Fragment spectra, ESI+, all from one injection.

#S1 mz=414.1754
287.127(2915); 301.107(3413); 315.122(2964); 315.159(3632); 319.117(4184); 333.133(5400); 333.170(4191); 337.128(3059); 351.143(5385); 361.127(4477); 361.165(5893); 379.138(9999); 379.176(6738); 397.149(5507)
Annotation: Likely formula C19H24O9 ([M+NH4]+, ion C19H28NO9+). Confidence 0.99. Eluted at 5.3 min.
Peak formulas, by exact mass: 397.149 C19H25O9+ (loss of NH3) | 379.138 C19H23O8+ (loss of H2O + NH3) | 351.143 C18H23O7+ (loss of CH5NO2) | 337.128 C17H21O7+ (loss of C2H7NO2) | 333.133 C18H21O6+ (loss of CH7NO3) | 319.117 C17H19O6+ (loss of C2H9NO3) | 315.122 C18H19O5+ (loss of CH9NO4) | 301.107 C17H17O5+ | 287.127 C17H19O4+

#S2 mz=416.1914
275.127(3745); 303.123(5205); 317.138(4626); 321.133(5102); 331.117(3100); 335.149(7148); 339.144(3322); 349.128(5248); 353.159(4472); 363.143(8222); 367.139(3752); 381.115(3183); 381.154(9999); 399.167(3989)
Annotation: Likely formula C19H26O9 ([M+NH4]+, ion C19H30NO9+). Confidence 0.97. Eluted at 5.3 min.
Peak formulas, by exact mass: 381.154 C19H25O8+ (loss of H2O + NH3) | 367.139 C18H23O8+ (loss of CH7NO) | 363.143 C19H23O7+ (loss of 2 H2O + NH3) | 353.159 C18H25O7+ (loss of CH5NO2) | 349.128 C18H21O7+ (loss of CH9NO2) | 339.144 C17H23O7+ (loss of C2H7NO2) | 335.149 C18H23O6+ (loss of CH7NO3) | 331.117 C18H19O6+ (loss of CH11NO3) | 321.133 C17H21O6+ (loss of C2H9NO3) | 317.138 C18H21O5+ (loss of CH9NO4) | 303.123 C17H19O5+ | 275.127 C16H19O4+

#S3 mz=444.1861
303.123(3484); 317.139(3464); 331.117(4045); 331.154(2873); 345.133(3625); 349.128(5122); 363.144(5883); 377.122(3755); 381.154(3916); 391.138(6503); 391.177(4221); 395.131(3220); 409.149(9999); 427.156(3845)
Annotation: Likely formula C20H26O10 ([M+NH4]+, ion C20H30NO10+). Confidence 0.97. Eluted at 5.3 min.
Peak formulas, by exact mass: 409.149 C20H25O9+ (loss of H2O + NH3) | 391.138 C20H23O8+ (loss of 2 H2O + NH3) | 381.154 C19H25O8+ (loss of CH5NO2) | 377.122 C19H21O8+ (loss of CH9NO2) | 363.144 C19H23O7+ (loss of CH7NO3) | 349.128 C18H21O7+ (loss of C2H9NO3) | 345.133 C19H21O6+ (loss of CH9NO4) | 331.154 C19H23O5+ | 331.117 C18H19O6+ | 317.139 C18H21O5+ | 303.123 C17H19O5+

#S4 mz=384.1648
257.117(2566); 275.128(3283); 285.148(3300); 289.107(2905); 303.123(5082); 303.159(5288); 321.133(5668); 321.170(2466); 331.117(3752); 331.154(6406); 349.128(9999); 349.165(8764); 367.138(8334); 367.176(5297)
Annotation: Likely formula C18H22O8 ([M+NH4]+, ion C18H26NO8+). Confidence 0.97. Eluted at 5.3 min.
Peak formulas, by exact mass: 367.138 C18H23O8+ (loss of NH3) | 349.128 C18H21O7+ (loss of H2O + NH3) | 331.117 C18H19O6+ (loss of 2 H2O + NH3) | 321.133 C17H21O6+ (loss of CH5NO2) | 303.123 C17H19O5+ (loss of CH7NO3) | 289.107 C16H17O5+ (loss of C2H9NO3) | 275.128 C16H19O4+ | 257.117 C16H17O3+

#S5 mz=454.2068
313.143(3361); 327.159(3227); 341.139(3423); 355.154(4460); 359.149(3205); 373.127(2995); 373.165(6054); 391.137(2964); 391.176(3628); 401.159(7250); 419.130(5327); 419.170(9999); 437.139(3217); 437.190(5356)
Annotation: Likely formula C22H28O9 ([M+NH4]+, ion C22H32NO9+). Class: Prenol lipids. Confidence 0.96. Eluted at 5.3 min.
Peak formulas, by exact mass: 419.170 C22H27O8+ (loss of H2O + NH3) | 401.159 C22H25O7+ (loss of 2 H2O + NH3) | 391.176 C21H27O7+ (loss of CH5NO2) | 373.165 C21H25O6+ (loss of CH7NO3) | 359.149 C20H23O6+ (loss of C2H9NO3) | 355.154 C21H23O5+ (loss of CH9NO4) | 341.139 C20H21O5+ | 327.159 C20H23O4+ | 313.143 C19H21O4+

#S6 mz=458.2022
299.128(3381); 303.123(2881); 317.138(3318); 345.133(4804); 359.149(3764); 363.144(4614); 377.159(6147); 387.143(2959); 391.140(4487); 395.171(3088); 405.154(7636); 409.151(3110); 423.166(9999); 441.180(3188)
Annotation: Likely formula C21H28O10 ([M+NH4]+, ion C21H32NO10+). Confidence 0.97. Eluted at 5.3 min.
Peak formulas, by exact mass: 423.166 C21H27O9+ (loss of H2O + NH3) | 409.151 C20H25O9+ (loss of CH7NO) | 405.154 C21H25O8+ (loss of 2 H2O + NH3) | 395.171 C20H27O8+ (loss of CH5NO2) | 391.140 C20H23O8+ (loss of CH9NO2) | 387.143 C21H23O7+ (loss of H9NO3) | 377.159 C20H25O7+ (loss of CH7NO3) | 363.144 C19H23O7+ (loss of C2H9NO3) | 359.149 C20H23O6+ (loss of CH9NO4) | 345.133 C19H21O6+ | 317.138 C18H21O5+ | 299.128 C18H19O4+

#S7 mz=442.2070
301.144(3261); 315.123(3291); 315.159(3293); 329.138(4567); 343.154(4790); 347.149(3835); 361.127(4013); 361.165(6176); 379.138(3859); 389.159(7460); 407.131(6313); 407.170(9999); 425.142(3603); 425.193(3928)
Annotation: Likely formula C21H28O9 ([M+NH4]+, ion C21H32NO9+). Confidence 0.99. Eluted at 5.3 min.
Peak formulas, by exact mass: 407.170 C21H27O8+ (loss of H2O + NH3) | 389.159 C21H25O7+ (loss of 2 H2O + NH3) | 379.138 C19H23O8+ (loss of C2H9NO) | 361.165 C20H25O6+ (loss of CH7NO3) | 347.149 C19H23O6+ (loss of C2H9NO3) | 343.154 C20H23O5+ (loss of CH9NO4) | 329.138 C19H21O5+ | 315.159 C19H23O4+ | 315.123 C18H19O5+ | 301.144 C18H21O4+

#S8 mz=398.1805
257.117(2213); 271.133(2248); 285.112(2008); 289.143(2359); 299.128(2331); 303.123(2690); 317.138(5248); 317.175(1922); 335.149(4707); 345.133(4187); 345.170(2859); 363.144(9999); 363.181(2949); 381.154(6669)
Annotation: Likely formula C19H24O8 ([M+NH4]+, ion C19H28NO8+). Confidence 0.99. Eluted at 5.4 min.
Peak formulas, by exact mass: 381.154 C19H25O8+ (loss of NH3) | 363.144 C19H23O7+ (loss of H2O + NH3) | 345.133 C19H21O6+ (loss of 2 H2O + NH3) | 335.149 C18H23O6+ (loss of CH5NO2) | 317.138 C18H21O5+ (loss of CH7NO3) | 303.123 C17H19O5+ (loss of C2H9NO3) | 299.128 C18H19O4+ (loss of CH9NO4) | 289.143 C17H21O4+ | 285.112 C17H17O4+ | 271.133 C17H19O3+ | 257.117 C16H17O3+

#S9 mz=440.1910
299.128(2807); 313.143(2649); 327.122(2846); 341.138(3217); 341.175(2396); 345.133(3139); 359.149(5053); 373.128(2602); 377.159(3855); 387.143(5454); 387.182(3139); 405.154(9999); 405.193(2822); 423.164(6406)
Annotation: Likely formula C21H26O9 ([M+NH4]+, ion C21H30NO9+). Confidence 0.98. Eluted at 5.4 min.
Peak formulas, by exact mass: 423.164 C21H27O9+ (loss of NH3) | 405.154 C21H25O8+ (loss of H2O + NH3) | 387.143 C21H23O7+ (loss of 2 H2O + NH3) | 377.159 C20H25O7+ (loss of CH5NO2) | 373.128 C20H21O7+ (loss of CH9NO2) | 359.149 C20H23O6+ (loss of CH7NO3) | 345.133 C19H21O6+ (loss of C2H9NO3) | 341.138 C20H21O5+ (loss of CH9NO4) | 327.122 C19H19O5+ | 313.143 C19H21O4+ | 299.128 C18H19O4+

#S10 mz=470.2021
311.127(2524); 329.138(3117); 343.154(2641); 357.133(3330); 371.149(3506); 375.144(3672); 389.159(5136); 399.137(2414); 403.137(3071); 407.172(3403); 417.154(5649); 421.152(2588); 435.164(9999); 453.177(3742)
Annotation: Likely formula C22H28O10 ([M+NH4]+, ion C22H32NO10+). Confidence 0.94. Eluted at 5.4 min.
Peak formulas, by exact mass: 453.177 C22H29O10+ (loss of NH3) | 435.164 C22H27O9+ (loss of H2O + NH3) | 417.154 C22H25O8+ (loss of 2 H2O + NH3) | 389.159 C21H25O7+ (loss of CH7NO3) | 375.144 C20H23O7+ (loss of C2H9NO3) | 371.149 C21H23O6+ (loss of CH9NO4) | 357.133 C20H21O6+ | 343.154 C20H23O5+ | 329.138 C19H21O5+ | 311.127 C19H19O4+

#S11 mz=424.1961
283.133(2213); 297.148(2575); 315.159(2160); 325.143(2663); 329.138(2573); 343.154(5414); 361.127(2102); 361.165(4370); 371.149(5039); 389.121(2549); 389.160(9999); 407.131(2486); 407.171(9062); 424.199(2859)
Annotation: Likely formula C21H26O8 ([M+NH4]+, ion C21H30NO8+). Confidence 0.95. Eluted at 5.4 min.
Peak formulas, by exact mass: 424.199 C21H30NO8+ (precursor) | 407.171 C21H27O8+ (loss of NH3) | 389.160 C21H25O7+ (loss of H2O + NH3) | 371.149 C21H23O6+ (loss of 2 H2O + NH3) | 361.165 C20H25O6+ (loss of CH5NO2) | 343.154 C20H23O5+ (loss of CH7NO3) | 329.138 C19H21O5+ (loss of C2H9NO3) | 325.143 C20H21O4+ (loss of CH9NO4) | 315.159 C19H23O4+ | 297.148 C19H21O3+ | 283.133 C18H19O3+

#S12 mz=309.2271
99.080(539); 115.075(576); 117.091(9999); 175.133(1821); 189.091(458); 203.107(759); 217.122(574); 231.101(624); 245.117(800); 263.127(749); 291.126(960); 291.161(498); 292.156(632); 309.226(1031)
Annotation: Likely formula C15H32O6 ([M+H]+, ion C15H33O6+). Confidence 0.99. Eluted at 5.4 min.
Peak formulas, by exact mass: 309.226 C15H33O6+ (precursor) | 175.133 C9H19O3+ | 117.091 C6H13O2+ | 115.075 C6H11O2+ | 99.080 C6H11O+

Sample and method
Source given for the study: Ocean Environmental Samples
Acquired on: Q Exactive
Study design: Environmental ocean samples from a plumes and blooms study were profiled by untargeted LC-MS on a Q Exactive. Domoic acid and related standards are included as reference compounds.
Sample metadata: method: Q Exactive LC-MS
Title: 220420 PlumesBlooms EnvMetabOrbi
Repository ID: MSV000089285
